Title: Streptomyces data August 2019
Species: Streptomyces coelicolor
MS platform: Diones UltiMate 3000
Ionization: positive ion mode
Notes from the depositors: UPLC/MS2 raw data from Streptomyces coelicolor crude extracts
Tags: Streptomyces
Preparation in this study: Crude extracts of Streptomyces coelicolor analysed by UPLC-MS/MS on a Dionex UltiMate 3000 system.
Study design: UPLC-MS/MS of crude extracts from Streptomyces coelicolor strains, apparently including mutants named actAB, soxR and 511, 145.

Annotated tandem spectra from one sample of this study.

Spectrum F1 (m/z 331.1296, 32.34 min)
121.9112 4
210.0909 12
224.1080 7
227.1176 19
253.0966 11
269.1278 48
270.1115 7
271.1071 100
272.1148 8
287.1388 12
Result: C17H19N2O5+; most likely C17H18N2O5 as [M+H]+. No structure assigned. Estimated probability 0.94.
Peak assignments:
  210.0909 C14H12NO+
  224.1080 C15H14NO+
  227.1176 C14H15N2O+
  253.0966 C15H13N2O2+ (loss of C2H6O3)
  269.1278 C16H17N2O2+ (loss of CH2O3)
  271.1071 C15H15N2O3+ (loss of C2H4O2)
  287.1388 C16H19N2O3+ (loss of CO2)

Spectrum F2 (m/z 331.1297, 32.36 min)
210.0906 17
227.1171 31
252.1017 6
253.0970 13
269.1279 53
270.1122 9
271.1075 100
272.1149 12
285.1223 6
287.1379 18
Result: C17H19N2O5+; most likely C17H18N2O5 as [M+H]+. No structure assigned. Estimated probability 0.94.
Peak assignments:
  210.0906 C14H12NO+
  252.1017 C16H14NO2+ (loss of CH5NO3)
  253.0970 C15H13N2O2+ (loss of C2H6O3)
  269.1279 C16H17N2O2+ (loss of CH2O3)
  270.1122 C16H16NO3+ (loss of CH3NO2)
  271.1075 C15H15N2O3+ (loss of C2H4O2)
  272.1149 C15H16N2O3+•

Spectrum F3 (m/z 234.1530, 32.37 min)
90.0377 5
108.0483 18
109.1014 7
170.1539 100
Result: C11H24NO2S+; most likely C11H23NO2S as [M+H]+. No structure assigned. Estimated probability 0.78.
Peak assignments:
  90.0377 C3H8NS+
  108.0483 C3H10NOS+
  109.1014 C8H13+
  170.1539 C10H20NO+ (loss of CH4OS)

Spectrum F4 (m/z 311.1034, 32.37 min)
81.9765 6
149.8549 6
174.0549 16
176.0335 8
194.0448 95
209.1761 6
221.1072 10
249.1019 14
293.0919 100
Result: C17H15N2O4+; most likely C17H14N2O4 as [M+H]+. No structure assigned. Estimated probability 0.92.
Peak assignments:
  174.0549 C10H8NO2+
  176.0335 C9H6NO3+
  194.0448 C9H8NO4+
  221.1072 C15H13N2+ (loss of C2H2O4)
  249.1019 C16H13N2O+ (loss of CH2O3)
  293.0919 C17H13N2O3+ (loss of H2O)

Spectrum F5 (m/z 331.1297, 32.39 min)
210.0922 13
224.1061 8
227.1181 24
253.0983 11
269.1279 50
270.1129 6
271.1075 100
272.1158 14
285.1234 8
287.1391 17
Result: C17H19N2O5+; most likely C17H18N2O5 as [M+H]+. No structure assigned. Estimated probability 0.94.
Peak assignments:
  210.0922 C14H12NO+
  227.1181 C14H15N2O+
  253.0983 C15H13N2O2+ (loss of C2H6O3)
  269.1279 C16H17N2O2+ (loss of CH2O3)
  270.1129 C16H16NO3+ (loss of CH3NO2)
  271.1075 C15H15N2O3+ (loss of C2H4O2)
  272.1158 C15H16N2O3+•
  285.1234 C16H17N2O3+ (loss of CH2O2)
  287.1391 C16H19N2O3+ (loss of CO2)

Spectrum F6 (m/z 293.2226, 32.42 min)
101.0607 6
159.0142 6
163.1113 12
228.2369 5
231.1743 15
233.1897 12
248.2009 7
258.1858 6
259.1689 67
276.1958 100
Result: Ion formula C17H29N2O2+; adduct and structure open. Estimated probability 0.99.
Peak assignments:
  101.0607 C5H9O2+
  163.1113 C11H15O+
  231.1743 C16H23O+ (loss of CH6N2O)
  233.1897 C16H25O+ (loss of CH4N2O)
  248.2009 C16H26NO+ (loss of CH3NO)
  258.1858 C17H24NO+ (loss of H2O + NH3)
  276.1958 C17H26NO2+ (loss of NH3)

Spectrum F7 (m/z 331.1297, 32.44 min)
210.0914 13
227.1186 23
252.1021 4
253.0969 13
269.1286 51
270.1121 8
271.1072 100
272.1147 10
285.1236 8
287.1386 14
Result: C17H19N2O5+; most likely C17H18N2O5 as [M+H]+. No structure assigned. Estimated probability 0.94.
Peak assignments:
  210.0914 C14H12NO+
  227.1186 C14H15N2O+
  252.1021 C16H14NO2+ (loss of CH5NO3)
  253.0969 C15H13N2O2+ (loss of C2H6O3)
  269.1286 C16H17N2O2+ (loss of CH2O3)
  270.1121 C16H16NO3+ (loss of CH3NO2)
  271.1072 C15H15N2O3+ (loss of C2H4O2)
  285.1236 C16H17N2O3+ (loss of CH2O2)
  287.1386 C16H19N2O3+ (loss of CO2)

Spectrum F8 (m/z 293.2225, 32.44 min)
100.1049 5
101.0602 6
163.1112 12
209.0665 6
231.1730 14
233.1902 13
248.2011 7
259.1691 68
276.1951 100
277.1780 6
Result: Ion formula C17H29N2O2+; adduct and structure open. Estimated probability 0.99.
Peak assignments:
  101.0602 C5H9O2+
  163.1112 C11H15O+
  233.1902 C16H25O+ (loss of CH4N2O)
  248.2011 C16H26NO+ (loss of CH3NO)
  276.1951 C17H26NO2+ (loss of NH3)

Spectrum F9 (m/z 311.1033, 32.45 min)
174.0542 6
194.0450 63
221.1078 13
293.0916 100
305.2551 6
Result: C17H15N2O4+; most likely C17H14N2O4 as [M+H]+. No structure assigned. Estimated probability 0.92.
Peak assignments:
  174.0542 C10H8NO2+
  194.0450 C9H8NO4+
  221.1078 C15H13N2+ (loss of C2H2O4)
  293.0916 C17H13N2O3+ (loss of H2O)

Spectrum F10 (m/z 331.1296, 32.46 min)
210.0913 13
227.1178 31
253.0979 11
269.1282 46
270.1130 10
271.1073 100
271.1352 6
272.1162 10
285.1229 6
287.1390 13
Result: C17H19N2O5+; most likely C17H18N2O5 as [M+H]+. No structure assigned. Estimated probability 0.94.
Peak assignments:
  210.0913 C14H12NO+
  227.1178 C14H15N2O+
  253.0979 C15H13N2O2+ (loss of C2H6O3)
  269.1282 C16H17N2O2+ (loss of CH2O3)
  270.1130 C16H16NO3+ (loss of CH3NO2)
  271.1073 C15H15N2O3+ (loss of C2H4O2)
  272.1162 C15H16N2O3+•
  285.1229 C16H17N2O3+ (loss of CH2O2)
  287.1390 C16H19N2O3+ (loss of CO2)

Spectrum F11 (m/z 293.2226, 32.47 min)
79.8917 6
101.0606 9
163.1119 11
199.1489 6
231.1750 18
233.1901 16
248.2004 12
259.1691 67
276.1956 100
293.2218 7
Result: Ion formula C17H29N2O2+; adduct and structure open. Estimated probability 0.99.
Peak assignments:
  101.0606 C5H9O2+
  163.1119 C11H15O+
  199.1489 C15H19+ (loss of C2H10N2O2)
  231.1750 C16H23O+ (loss of CH6N2O)
  233.1901 C16H25O+ (loss of CH4N2O)
  248.2004 C16H26NO+ (loss of CH3NO)
  276.1956 C17H26NO2+ (loss of NH3)
  293.2218 C17H29N2O2+ (precursor)

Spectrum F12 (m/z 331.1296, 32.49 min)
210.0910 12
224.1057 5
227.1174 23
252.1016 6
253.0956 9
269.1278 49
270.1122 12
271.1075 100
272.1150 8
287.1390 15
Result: C17H19N2O5+; most likely C17H18N2O5 as [M+H]+. No structure assigned. Estimated probability 0.94.
Peak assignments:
  210.0910 C14H12NO+
  227.1174 C14H15N2O+
  252.1016 C16H14NO2+ (loss of CH5NO3)
  269.1278 C16H17N2O2+ (loss of CH2O3)
  270.1122 C16H16NO3+ (loss of CH3NO2)
  271.1075 C15H15N2O3+ (loss of C2H4O2)
  287.1390 C16H19N2O3+ (loss of CO2)

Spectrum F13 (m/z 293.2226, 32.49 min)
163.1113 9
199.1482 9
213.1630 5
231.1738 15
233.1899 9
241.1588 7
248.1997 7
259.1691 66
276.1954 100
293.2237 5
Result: Ion formula C17H29N2O2+; adduct and structure open. Estimated probability 0.99.
Peak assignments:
  163.1113 C11H15O+
  199.1482 C15H19+ (loss of C2H10N2O2)
  231.1738 C16H23O+ (loss of CH6N2O)
  233.1899 C16H25O+ (loss of CH4N2O)
  276.1954 C17H26NO2+ (loss of NH3)
  293.2237 C17H29N2O2+ (precursor)

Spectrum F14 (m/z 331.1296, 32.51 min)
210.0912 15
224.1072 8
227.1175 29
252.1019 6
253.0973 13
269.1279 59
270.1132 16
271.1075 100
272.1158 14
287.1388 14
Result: C17H19N2O5+; most likely C17H18N2O5 as [M+H]+. No structure assigned. Estimated probability 0.94.
Peak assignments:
  210.0912 C14H12NO+
  224.1072 C15H14NO+
  227.1175 C14H15N2O+
  252.1019 C16H14NO2+ (loss of CH5NO3)
  253.0973 C15H13N2O2+ (loss of C2H6O3)
  269.1279 C16H17N2O2+ (loss of CH2O3)
  270.1132 C16H16NO3+ (loss of CH3NO2)
  271.1075 C15H15N2O3+ (loss of C2H4O2)
  272.1158 C15H16N2O3+•
  287.1388 C16H19N2O3+ (loss of CO2)

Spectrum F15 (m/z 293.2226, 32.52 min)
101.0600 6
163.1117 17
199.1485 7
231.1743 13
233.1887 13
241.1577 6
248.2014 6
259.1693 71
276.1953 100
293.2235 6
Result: Ion formula C17H29N2O2+; adduct and structure open. Estimated probability 0.99.
Peak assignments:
  101.0600 C5H9O2+
  163.1117 C11H15O+
  199.1485 C15H19+ (loss of C2H10N2O2)
  231.1743 C16H23O+ (loss of CH6N2O)
  248.2014 C16H26NO+ (loss of CH3NO)
  276.1953 C17H26NO2+ (loss of NH3)
  293.2235 C17H29N2O2+ (precursor)

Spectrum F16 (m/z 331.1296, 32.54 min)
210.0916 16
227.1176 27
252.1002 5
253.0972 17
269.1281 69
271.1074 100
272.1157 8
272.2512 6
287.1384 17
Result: C17H19N2O5+; most likely C17H18N2O5 as [M+H]+. No structure assigned. Estimated probability 0.94.
Peak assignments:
  210.0916 C14H12NO+
  227.1176 C14H15N2O+
  253.0972 C15H13N2O2+ (loss of C2H6O3)
  269.1281 C16H17N2O2+ (loss of CH2O3)
  271.1074 C15H15N2O3+ (loss of C2H4O2)
  287.1384 C16H19N2O3+ (loss of CO2)

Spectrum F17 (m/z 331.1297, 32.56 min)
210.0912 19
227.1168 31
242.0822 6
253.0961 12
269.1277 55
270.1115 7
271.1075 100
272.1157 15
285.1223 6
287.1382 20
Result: C17H19N2O5+; most likely C17H18N2O5 as [M+H]+. No structure assigned. Estimated probability 0.94.
Peak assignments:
  210.0912 C14H12NO+
  242.0822 C14H12NO3+ (loss of C3H7NO2)
  271.1075 C15H15N2O3+ (loss of C2H4O2)
  272.1157 C15H16N2O3+•

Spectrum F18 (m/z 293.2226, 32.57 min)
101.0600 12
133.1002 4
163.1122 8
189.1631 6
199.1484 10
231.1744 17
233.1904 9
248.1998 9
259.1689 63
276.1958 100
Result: Ion formula C17H29N2O2+; adduct and structure open. Estimated probability 0.99.
Peak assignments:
  101.0600 C5H9O2+
  163.1122 C11H15O+
  189.1631 C14H21+
  199.1484 C15H19+ (loss of C2H10N2O2)
  231.1744 C16H23O+ (loss of CH6N2O)
  233.1904 C16H25O+ (loss of CH4N2O)
  276.1958 C17H26NO2+ (loss of NH3)

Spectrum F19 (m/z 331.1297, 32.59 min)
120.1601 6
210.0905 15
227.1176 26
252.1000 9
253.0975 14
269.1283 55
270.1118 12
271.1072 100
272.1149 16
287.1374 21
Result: C17H19N2O5+; most likely C17H18N2O5 as [M+H]+. No structure assigned. Estimated probability 0.93.
Peak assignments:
  227.1176 C14H15N2O+
  253.0975 C15H13N2O2+ (loss of C2H6O3)
  269.1283 C16H17N2O2+ (loss of CH2O3)
  271.1072 C15H15N2O3+ (loss of C2H4O2)
  272.1149 C15H16N2O3+•

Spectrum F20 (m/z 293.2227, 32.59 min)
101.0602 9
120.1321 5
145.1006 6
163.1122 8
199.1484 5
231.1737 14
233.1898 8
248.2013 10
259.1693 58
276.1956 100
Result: Ion formula C17H29N2O2+; adduct and structure open. Estimated probability 0.99.
Peak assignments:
  101.0602 C5H9O2+
  145.1006 C11H13+
  163.1122 C11H15O+
  199.1484 C15H19+ (loss of C2H10N2O2)
  231.1737 C16H23O+ (loss of CH6N2O)
  233.1898 C16H25O+ (loss of CH4N2O)
  248.2013 C16H26NO+ (loss of CH3NO)
  276.1956 C17H26NO2+ (loss of NH3)

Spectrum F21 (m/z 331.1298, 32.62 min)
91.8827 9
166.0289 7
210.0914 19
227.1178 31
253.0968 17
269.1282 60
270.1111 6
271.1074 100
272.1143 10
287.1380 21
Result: C17H19N2O5+; most likely C17H18N2O5 as [M+H]+. No structure assigned. Estimated probability 0.94.
Peak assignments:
  210.0914 C14H12NO+
  227.1178 C14H15N2O+
  253.0968 C15H13N2O2+ (loss of C2H6O3)
  269.1282 C16H17N2O2+ (loss of CH2O3)
  271.1074 C15H15N2O3+ (loss of C2H4O2)

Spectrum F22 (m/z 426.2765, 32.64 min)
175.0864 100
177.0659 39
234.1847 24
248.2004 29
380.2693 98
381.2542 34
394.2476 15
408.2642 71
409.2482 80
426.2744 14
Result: Ion formula C25H36N3O3+; adduct and structure open. Estimated probability 1.00.
Peak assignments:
  175.0864 C10H11N2O+
  177.0659 C9H9N2O2+
  234.1847 C15H24NO+
  248.2004 C16H26NO+
  380.2693 C24H34N3O+ (loss of CH2O2)
  381.2542 C24H33N2O2+ (loss of CH3NO)
  408.2642 C25H34N3O2+ (loss of H2O)
  409.2482 C25H33N2O3+ (loss of NH3)
  426.2744 C25H36N3O3+ (precursor)

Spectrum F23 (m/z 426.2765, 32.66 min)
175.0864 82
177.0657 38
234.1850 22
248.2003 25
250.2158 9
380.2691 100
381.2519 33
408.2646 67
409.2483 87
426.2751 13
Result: Ion formula C25H36N3O3+; adduct and structure open. Estimated probability 1.00.
Peak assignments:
  175.0864 C10H11N2O+
  177.0657 C9H9N2O2+
  234.1850 C15H24NO+
  248.2003 C16H26NO+
  380.2691 C24H34N3O+ (loss of CH2O2)
  408.2646 C25H34N3O2+ (loss of H2O)
  409.2483 C25H33N2O3+ (loss of NH3)
  426.2751 C25H36N3O3+ (precursor)

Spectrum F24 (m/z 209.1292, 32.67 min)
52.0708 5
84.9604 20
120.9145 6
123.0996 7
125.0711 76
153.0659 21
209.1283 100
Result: Ion formula C11H17N2O2+; adduct and structure open. Estimated probability 0.97.
Peak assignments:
  125.0711 C6H9N2O+ (loss of C5H8O)
  153.0659 C7H9N2O2+ (loss of C4H8)
  209.1283 C11H17N2O2+ (precursor)

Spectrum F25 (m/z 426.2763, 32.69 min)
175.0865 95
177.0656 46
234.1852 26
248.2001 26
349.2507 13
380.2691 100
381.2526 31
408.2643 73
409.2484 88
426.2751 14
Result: Ion formula C25H36N3O3+; adduct and structure open. Estimated probability 1.00.
Peak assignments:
  175.0865 C10H11N2O+
  177.0656 C9H9N2O2+
  234.1852 C15H24NO+
  349.2507 C23H31N3+•
  380.2691 C24H34N3O+ (loss of CH2O2)
  408.2643 C25H34N3O2+ (loss of H2O)
  409.2484 C25H33N2O3+ (loss of NH3)
  426.2751 C25H36N3O3+ (precursor)

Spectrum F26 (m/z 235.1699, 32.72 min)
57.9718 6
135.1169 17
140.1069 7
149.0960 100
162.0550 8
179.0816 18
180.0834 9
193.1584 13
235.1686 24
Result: Ion formula C15H23O2+; adduct and structure open. Estimated probability 1.00.
Peak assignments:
  135.1169 C10H15+
  149.0960 C10H13O+ (loss of C5H10O)
  193.1584 C13H21O+ (loss of C2H2O)
  235.1686 C15H23O2+ (precursor)

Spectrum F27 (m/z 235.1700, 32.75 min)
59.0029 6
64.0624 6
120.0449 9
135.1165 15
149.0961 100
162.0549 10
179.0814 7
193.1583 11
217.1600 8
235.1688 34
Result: Ion formula C15H23O2+; adduct and structure open. Estimated probability 1.00.
Peak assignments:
  135.1165 C10H15+
  149.0961 C10H13O+ (loss of C5H10O)
  193.1583 C13H21O+ (loss of C2H2O)
  235.1688 C15H23O2+ (precursor)

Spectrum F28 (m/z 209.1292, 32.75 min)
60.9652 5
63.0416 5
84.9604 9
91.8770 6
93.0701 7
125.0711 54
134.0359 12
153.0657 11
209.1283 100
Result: Ion formula C11H17N2O2+; adduct and structure open. Estimated probability 0.99.
Peak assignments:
  93.0701 C7H9+
  125.0711 C6H9N2O+ (loss of C5H8O)
  134.0359 C8H6O2+•
  153.0657 C7H9N2O2+ (loss of C4H8)
  209.1283 C11H17N2O2+ (precursor)

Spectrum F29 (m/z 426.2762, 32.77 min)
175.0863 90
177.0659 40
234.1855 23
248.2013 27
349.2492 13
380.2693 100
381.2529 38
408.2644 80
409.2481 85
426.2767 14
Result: Ion formula C25H36N3O3+; adduct and structure open. Estimated probability 1.00.
Peak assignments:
  175.0863 C10H11N2O+
  177.0659 C9H9N2O2+
  234.1855 C15H24NO+
  248.2013 C16H26NO+
  349.2492 C20H33N2O3+ (loss of C5H3N)
  380.2693 C24H34N3O+ (loss of CH2O2)
  381.2529 C24H33N2O2+ (loss of CH3NO)
  408.2644 C25H34N3O2+ (loss of H2O)
  409.2481 C25H33N2O3+ (loss of NH3)
  426.2767 C25H36N3O3+ (precursor)

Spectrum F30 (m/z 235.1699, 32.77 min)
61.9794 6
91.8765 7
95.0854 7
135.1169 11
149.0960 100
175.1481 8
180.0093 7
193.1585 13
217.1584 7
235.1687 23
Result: Ion formula C15H23O2+; adduct and structure open. Estimated probability 1.00.
Peak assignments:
  95.0854 C7H11+
  135.1169 C10H15+
  149.0960 C10H13O+ (loss of C5H10O)
  175.1481 C13H19+ (loss of C2H4O2)
  193.1585 C13H21O+ (loss of C2H2O)
  217.1584 C15H21O+ (loss of H2O)
  235.1687 C15H23O2+ (precursor)

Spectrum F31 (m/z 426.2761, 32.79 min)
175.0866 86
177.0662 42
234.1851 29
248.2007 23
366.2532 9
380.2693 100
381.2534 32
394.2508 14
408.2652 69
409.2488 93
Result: Ion formula C25H36N3O3+; adduct and structure open. Estimated probability 1.00.
Peak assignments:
  175.0866 C10H11N2O+
  177.0662 C9H9N2O2+
  234.1851 C15H24NO+
  248.2007 C16H26NO+
  380.2693 C24H34N3O+ (loss of CH2O2)
  381.2534 C24H33N2O2+ (loss of CH3NO)
  408.2652 C25H34N3O2+ (loss of H2O)
  409.2488 C25H33N2O3+ (loss of NH3)

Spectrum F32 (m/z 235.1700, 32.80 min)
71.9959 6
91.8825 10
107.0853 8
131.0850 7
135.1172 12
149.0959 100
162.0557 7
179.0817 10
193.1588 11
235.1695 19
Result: Ion formula C15H23O2+; adduct and structure open. Estimated probability 1.00.
Peak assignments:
  107.0853 C8H11+
  131.0850 C10H11+
  135.1172 C10H15+
  149.0959 C10H13O+ (loss of C5H10O)
  193.1588 C13H21O+ (loss of C2H2O)
  235.1695 C15H23O2+ (precursor)

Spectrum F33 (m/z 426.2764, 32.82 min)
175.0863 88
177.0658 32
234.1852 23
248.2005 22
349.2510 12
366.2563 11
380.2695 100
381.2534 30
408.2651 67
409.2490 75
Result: Ion formula C25H36N3O3+; adduct and structure open. Estimated probability 1.00.
Peak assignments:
  175.0863 C10H11N2O+
  177.0658 C9H9N2O2+
  234.1852 C15H24NO+
  248.2005 C16H26NO+
  349.2510 C23H31N3+•
  380.2695 C24H34N3O+ (loss of CH2O2)
  381.2534 C24H33N2O2+ (loss of CH3NO)
  408.2651 C25H34N3O2+ (loss of H2O)
  409.2490 C25H33N2O3+ (loss of NH3)

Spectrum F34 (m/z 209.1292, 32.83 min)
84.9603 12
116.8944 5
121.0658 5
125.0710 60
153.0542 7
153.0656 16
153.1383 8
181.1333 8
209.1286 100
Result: Ion formula C11H17N2O2+; adduct and structure open. Estimated probability 0.97.
Peak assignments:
  121.0658 C8H9O+ (loss of C3H8N2O)
  125.0710 C6H9N2O+ (loss of C5H8O)
  153.0656 C7H9N2O2+ (loss of C4H8)
  153.1383 C9H17N2+ (loss of C2O2)
  181.1333 C10H17N2O+ (loss of CO)
  209.1286 C11H17N2O2+ (precursor)

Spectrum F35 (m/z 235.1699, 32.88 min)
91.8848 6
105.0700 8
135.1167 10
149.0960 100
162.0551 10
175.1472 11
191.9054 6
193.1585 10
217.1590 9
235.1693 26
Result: Ion formula C15H23O2+; adduct and structure open. Estimated probability 1.00.
Peak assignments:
  105.0700 C8H9+
  135.1167 C10H15+
  149.0960 C10H13O+ (loss of C5H10O)
  193.1585 C13H21O+ (loss of C2H2O)
  217.1590 C15H21O+ (loss of H2O)
  235.1693 C15H23O2+ (precursor)

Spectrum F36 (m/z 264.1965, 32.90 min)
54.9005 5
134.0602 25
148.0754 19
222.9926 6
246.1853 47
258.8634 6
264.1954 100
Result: C16H26NO2+; most likely C16H25NO2 as [M+H]+. No structure assigned. Estimated probability 0.94.
Peak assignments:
  134.0602 C8H8NO+
  148.0754 C9H10NO+
  246.1853 C16H24NO+ (loss of H2O)
  264.1954 C16H26NO2+ (precursor)

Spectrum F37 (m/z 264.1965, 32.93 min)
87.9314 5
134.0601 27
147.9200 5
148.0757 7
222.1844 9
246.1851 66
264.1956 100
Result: C16H26NO2+; most likely C16H25NO2 as [M+H]+. No structure assigned. Estimated probability 0.94.
Peak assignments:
  134.0601 C8H8NO+
  148.0757 C9H10NO+
  246.1851 C16H24NO+ (loss of H2O)
  264.1956 C16H26NO2+ (precursor)

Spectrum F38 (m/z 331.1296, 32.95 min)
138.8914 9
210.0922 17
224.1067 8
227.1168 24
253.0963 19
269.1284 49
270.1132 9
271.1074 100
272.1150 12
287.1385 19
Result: C17H19N2O5+; most likely C17H18N2O5 as [M+H]+. No structure assigned. Estimated probability 0.94.
Peak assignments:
  210.0922 C14H12NO+
  224.1067 C15H14NO+
  269.1284 C16H17N2O2+ (loss of CH2O3)
  270.1132 C16H16NO3+ (loss of CH3NO2)
  271.1074 C15H15N2O3+ (loss of C2H4O2)
  272.1150 C15H16N2O3+•
  287.1385 C16H19N2O3+ (loss of CO2)
